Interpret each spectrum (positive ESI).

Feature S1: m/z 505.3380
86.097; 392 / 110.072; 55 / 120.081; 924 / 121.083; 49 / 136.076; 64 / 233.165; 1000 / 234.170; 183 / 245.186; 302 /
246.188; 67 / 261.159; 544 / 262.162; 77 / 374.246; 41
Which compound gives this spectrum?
C27H45N4O5+; most likely C27H44N4O5 as [M+H]+. No structure assigned. Class: Polypeptides. Retention time: 4.4 min.
Fragment ions: 86.097: C5H12N+; 110.072: C5H8N3+; 120.081: C8H10N+; 136.076: C8H10NO+; 233.165: C14H21N2O+; 245.186: C12H25N2O3+; 261.159: C15H21N2O2+; 374.246: C21H32N3O3+

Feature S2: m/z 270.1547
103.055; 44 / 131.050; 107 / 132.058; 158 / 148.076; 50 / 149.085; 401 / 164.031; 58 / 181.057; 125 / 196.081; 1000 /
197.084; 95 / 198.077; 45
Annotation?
C14H24NO2S+; most likely C14H23NO2S as [M+H]+. No structure assigned. Retention time: 3.4 min.
Fragment ions: 103.055: C8H7+; 131.050: C9H7O+; 132.058: C9H8O+•; 148.076: C9H10NO+; 149.085: C9H11NO+•; 181.057: C9H11NOS+•; 196.081: C10H14NOS+ loss of C4H10O

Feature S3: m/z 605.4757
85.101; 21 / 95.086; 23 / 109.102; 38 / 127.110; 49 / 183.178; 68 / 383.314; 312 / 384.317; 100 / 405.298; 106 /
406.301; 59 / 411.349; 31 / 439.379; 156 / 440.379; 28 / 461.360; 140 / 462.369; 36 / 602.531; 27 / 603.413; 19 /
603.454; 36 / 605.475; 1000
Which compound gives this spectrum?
C35H66NaO6+; most likely C35H66O6 as [M+Na]+. No structure assigned. Class: Glycerolipids. Retention time: 11.4 min.
Fragment ions: 85.101: C6H13+; 95.086: C7H11+; 109.102: C8H13+; 405.298: C23H42NaO4+; 461.360: C27H50NaO4+; 605.475: C35H66NaO6+ (precursor)

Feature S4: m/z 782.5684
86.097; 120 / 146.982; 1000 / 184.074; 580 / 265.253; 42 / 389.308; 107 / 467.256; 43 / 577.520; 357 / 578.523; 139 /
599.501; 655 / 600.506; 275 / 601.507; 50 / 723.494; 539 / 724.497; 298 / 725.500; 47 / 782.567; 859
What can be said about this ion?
C42H82NNaO8P+; most likely C42H82NO8P as [M+Na]+. No structure assigned. Retention time: 8.9 min.
Fragment ions: 86.097: C5H12N+; 146.982: C2H5NaO4P+; 265.253: C18H33O+; 389.308: C25H41O3+; 467.256: C23H41NaO6P+; 723.494: C39H73NaO8P+ loss of C3H9N; 724.497: C38H72NNaO8P+ loss of C4H10; 782.567: C42H82NNaO8P+ (precursor)

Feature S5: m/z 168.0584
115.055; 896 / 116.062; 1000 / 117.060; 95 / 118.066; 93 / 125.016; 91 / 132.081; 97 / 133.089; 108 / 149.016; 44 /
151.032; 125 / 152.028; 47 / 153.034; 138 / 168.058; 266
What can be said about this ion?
Ion formula C9H11ClN+; adduct and structure open. Class: Benzene and substituted derivatives. Possibly formed in the source. Retention time: 3.7 min.
Fragment ions: 116.062: C9H8+•; 125.016: C7H6Cl+ loss of C2H5N; 132.081: C9H10N+ loss of HCl; 151.032: C9H8Cl+ loss of NH3; 152.028: C8H7ClN+ loss of CH4; 153.034: C8H8ClN+•; 168.058: C9H11ClN+ (precursor)

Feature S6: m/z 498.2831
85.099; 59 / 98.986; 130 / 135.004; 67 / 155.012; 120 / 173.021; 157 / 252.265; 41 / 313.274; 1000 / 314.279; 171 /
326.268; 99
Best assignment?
Ion formula C22H45NO9P+; adduct and structure open. Retention time: 6.4 min.
Fragment ions: 173.021: C3H10O6P+; 313.274: C19H37O3+; 326.268: C19H36NO3+

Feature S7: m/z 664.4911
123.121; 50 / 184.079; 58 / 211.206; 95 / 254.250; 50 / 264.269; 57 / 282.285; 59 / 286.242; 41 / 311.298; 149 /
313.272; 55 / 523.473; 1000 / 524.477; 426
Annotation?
Ion formula C35H71NO8P+; adduct and structure open. Retention time: 9.0 min.
Fragment ions: 211.206: C14H27O+; 254.250: C16H32NO+; 264.269: C18H34N+; 523.473: C33H63O4+

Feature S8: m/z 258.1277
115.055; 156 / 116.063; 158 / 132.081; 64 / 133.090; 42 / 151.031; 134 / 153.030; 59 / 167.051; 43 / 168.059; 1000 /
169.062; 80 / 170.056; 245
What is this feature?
C13H21ClNO2+; most likely C13H20ClNO2 as [M+H]+. No structure assigned. Retention time: 3.4 min.
Structure candidates for C13H20ClNO2 [M+H]+, most likely first: CC(NC(C)(C)CO)C(O)c1cccc(Cl)c1: 0.39; something else: 0.61
Fragment ions: 115.055: C9H7+; 116.063: C9H8+•; 132.081: C9H10N+; 168.059: C9H11ClN+ loss of C4H10O2

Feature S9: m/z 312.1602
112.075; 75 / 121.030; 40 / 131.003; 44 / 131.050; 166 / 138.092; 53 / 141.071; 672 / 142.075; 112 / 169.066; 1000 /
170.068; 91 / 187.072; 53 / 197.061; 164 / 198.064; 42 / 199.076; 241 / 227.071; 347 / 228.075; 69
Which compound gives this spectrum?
Ion formula C19H22NO3+; adduct and structure open. Retention time: 6.1 min.
Fragment ions: 131.050: C9H7O+; 138.092: C8H12NO+; 141.071: C11H9+; 169.066: C12H9O+; 197.061: C13H9O2+; 199.076: C13H11O2+; 227.071: C14H11O3+ loss of C5H11N

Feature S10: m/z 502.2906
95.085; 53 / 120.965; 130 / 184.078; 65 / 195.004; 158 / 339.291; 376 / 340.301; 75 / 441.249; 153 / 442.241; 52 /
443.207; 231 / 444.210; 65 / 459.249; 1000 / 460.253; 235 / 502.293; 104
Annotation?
Tentative: LPE 18:1 (C23H46NO7P, [M+Na]+). Retention time: 6.7 min.
Fragment ions: 95.085: C7H11+; 195.004: C3H9NaO6P+; 339.291: C21H39O3+; 459.249: C21H41NaO7P+ loss of C2H5N; 502.293: C23H46NNaO7P+ (precursor)

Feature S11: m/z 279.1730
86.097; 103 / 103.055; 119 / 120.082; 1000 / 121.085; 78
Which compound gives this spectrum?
H-Ile-Phe, CCC(C)C(N)C(=O)NC(Cc1ccccc1)C(=O)O or a close isomer (C15H22N2O3, [M+H]+). Retention time: 3.2 min.
Structure candidates for C15H22N2O3 [M+H]+, most likely first: H-Phe-Leu-OH, CC(C)CC(NC(=O)C(N)Cc1ccccc1)C(=O)O: 0.13; H-Ile-Phe, CCC(C)C(N)C(=O)NC(Cc1ccccc1)C(=O)O: 0.04; Phenylalanylisoleucine, CCC(C)C(NC(=O)C(N)Cc1ccccc1)C(=O)O: 0.04; something else: 0.79
Fragment ions: 86.097: C5H12N+; 103.055: C8H7+; 120.082: C8H10N+

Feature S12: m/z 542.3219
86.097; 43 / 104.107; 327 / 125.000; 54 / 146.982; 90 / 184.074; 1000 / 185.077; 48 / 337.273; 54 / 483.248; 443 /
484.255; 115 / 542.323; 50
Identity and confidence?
Ion formula C26H50NNaO7P+; adduct and structure open. Retention time: 6.4 min.
Fragment ions: 86.097: C5H12N+; 104.107: C5H14NO+; 146.982: C2H5NaO4P+; 483.248: C23H41NaO7P+ loss of C3H9N; 542.323: C26H50NNaO7P+ (precursor)

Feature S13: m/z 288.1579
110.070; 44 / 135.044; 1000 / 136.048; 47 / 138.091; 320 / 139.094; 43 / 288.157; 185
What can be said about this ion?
Putatively Piperanine (C17H21NO3, [M+H]+): C(CC=CC(=O)N1CCCCC1)c1ccc2c(c1)OCO2. Retention time: 5.5 min.
Fragment ions: 135.044: C8H7O2+ methylenedioxybenzyl or methoxybenzoyl; 138.091: C8H12NO+ (*C=CC(=O)N1CCCCC1); 288.157: C17H22NO3+ (precursor)

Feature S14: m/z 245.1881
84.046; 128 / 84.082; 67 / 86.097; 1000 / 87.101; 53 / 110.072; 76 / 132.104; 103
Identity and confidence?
C12H24N2O3, seen as [M+H]+. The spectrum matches Leucylleucine, C(N)(CC(C)C)C(=O)NC(CC(C)C)C(=O)O (MSI level 2). Alternative with the same formula: H-Leu-Ile-OH (CCC(C)C(NC(=O)C(N)CC(C)C)C(=O)O). Retention time: 2.8 min.
Fragment ions: 84.082: C5H10N+; 86.097: C5H12N+

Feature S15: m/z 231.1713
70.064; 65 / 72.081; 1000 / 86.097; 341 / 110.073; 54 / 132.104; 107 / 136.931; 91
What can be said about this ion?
C11H23N2O3+; most likely C11H22N2O3 as [M+H]+. No structure assigned. Class: Carboxylic acids and derivatives. Retention time: 1.3 min.
Structure candidates for C11H22N2O3 [M+H]+, most likely first: Valylleucine, CC(C)CC(NC(=O)C(N)C(C)C)C(=O)O: 0.08; ValylIsoleucine, CCC(C)C(NC(=O)C(N)C(C)C)C(=O)O: 0.05; something else: 0.87
Fragment ions: 72.081: C4H10N+; 86.097: C5H12N+

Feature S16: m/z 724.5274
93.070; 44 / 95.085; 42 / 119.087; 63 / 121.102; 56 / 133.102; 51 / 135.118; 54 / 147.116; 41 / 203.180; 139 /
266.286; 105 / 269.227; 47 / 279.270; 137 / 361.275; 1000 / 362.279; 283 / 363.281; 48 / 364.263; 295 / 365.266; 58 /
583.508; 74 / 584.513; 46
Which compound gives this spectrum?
C41H75NO7P+; most likely C41H74NO7P as [M+H]+. No structure assigned. Retention time: 9.7 min.
Fragment ions: 93.070: C7H9+; 95.085: C7H11+; 119.087: C9H11+; 121.102: C9H13+; 133.102: C10H13+; 135.118: C10H15+; 147.116: C11H15+; 203.180: C15H23+; 266.286: C18H36N+; 269.227: C20H29+; 279.270: C19H35O+; 361.275: C23H37O3+; 583.508: C39H67O3+

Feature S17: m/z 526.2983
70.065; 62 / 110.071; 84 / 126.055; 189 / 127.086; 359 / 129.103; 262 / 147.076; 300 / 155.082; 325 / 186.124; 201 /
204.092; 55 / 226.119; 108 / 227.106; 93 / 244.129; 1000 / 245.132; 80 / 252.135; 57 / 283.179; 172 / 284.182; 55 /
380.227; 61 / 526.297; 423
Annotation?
C23H40N7O7+; most likely C23H39N7O7 as [M+H]+. No structure assigned. Class: Polypeptides. Retention time: 0.6 min.
Fragment ions: 70.065: C4H8N+; 110.071: C5H8N3+; 126.055: C6H8NO2+; 127.086: C6H11N2O+; 147.076: C5H11N2O3+; 155.082: C7H11N2O2+; 186.124: C8H16N3O2+; 226.119: C10H16N3O3+; 244.129: C10H18N3O4+; 252.135: C12H18N3O3+; 283.179: C13H23N4O3+; 380.227: C13H30N7O6+; 526.297: C23H40N7O7+ (precursor)

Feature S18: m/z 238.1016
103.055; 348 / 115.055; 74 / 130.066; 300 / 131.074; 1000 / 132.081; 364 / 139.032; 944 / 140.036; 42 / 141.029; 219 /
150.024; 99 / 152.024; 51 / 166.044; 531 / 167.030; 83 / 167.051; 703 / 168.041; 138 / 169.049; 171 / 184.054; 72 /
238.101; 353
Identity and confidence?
Ion formula C13H17ClNO+; adduct and structure open. Retention time: 3.2 min.
Fragment ions: 103.055: C8H7+; 115.055: C9H7+; 130.066: C9H8N+; 131.074: C9H9N+•; 132.081: C9H10N+; 139.032: C8H8Cl+ loss of C5H9NO; 166.044: C9H9ClN+ loss of C4H8O; 167.051: C9H10ClN+•; 184.054: C9H11ClNO+ loss of C4H6; 238.101: C13H17ClNO+ (precursor)

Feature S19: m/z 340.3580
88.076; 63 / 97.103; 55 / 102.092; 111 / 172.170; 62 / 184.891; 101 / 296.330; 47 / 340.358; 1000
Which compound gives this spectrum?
Ion formula C22H46NO+; adduct and structure open. Retention time: 9.8 min.
Structure candidates, most likely first: Docosanamide, CCCCCCCCCCCCCCCCCCCCCC(N)=O as [M+H]+: 0.16; Stearyldiethanolamine, CCCCCCCCCCCCCCCCCCN(CCO)CCO as [M+H-H2O]+: 0.04; something else: 0.80
Fragment ions: 88.076: C4H10NO+; 102.092: C5H12NO+; 172.170: C10H22NO+; 296.330: C20H42N+ loss of C2H4O; 340.358: C22H46NO+ (precursor)

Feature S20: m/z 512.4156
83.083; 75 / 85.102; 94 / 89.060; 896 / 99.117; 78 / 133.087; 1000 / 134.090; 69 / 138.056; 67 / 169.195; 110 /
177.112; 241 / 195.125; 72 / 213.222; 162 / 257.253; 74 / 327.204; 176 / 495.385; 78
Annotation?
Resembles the [M+NH4]+ spectrum of Polidocanol (CCCCCCCCCCCCOCCOCCOCCOCCOCCOCCOCCOCCOCCO, m/z 600.4681); the precursor differs by -C4H8O2. 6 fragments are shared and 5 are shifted. Ion C26H58NO8+, neutral C26H54O8. The link is tentative. Retention time: 7.3 min.
Fragment ions: 85.102: C6H13+; 89.060: C4H9O2+; 99.117: C7H15+; 133.087: C6H13O3+; 169.195: C12H25+; 177.112: C8H17O4+; 213.222: C14H29O+; 327.204: C14H31O8+

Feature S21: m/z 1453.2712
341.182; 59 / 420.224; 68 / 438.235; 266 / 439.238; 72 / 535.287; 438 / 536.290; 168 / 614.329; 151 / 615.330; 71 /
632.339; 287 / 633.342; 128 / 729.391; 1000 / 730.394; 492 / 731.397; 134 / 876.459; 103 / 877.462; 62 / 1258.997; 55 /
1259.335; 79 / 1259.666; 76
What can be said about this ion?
No annotation. Retention time: 4.4 min.

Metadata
Sample origin: Homo sapiens
Mass spectrometer: maXis
Study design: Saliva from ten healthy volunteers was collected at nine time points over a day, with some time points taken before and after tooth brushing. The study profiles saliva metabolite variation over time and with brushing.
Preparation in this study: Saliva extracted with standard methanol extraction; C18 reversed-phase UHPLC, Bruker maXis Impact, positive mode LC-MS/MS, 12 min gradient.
Method: Vials
Material: saliva
Time: time point 5
Extract: methanol
Project: SEED - Saliva Metabolomics
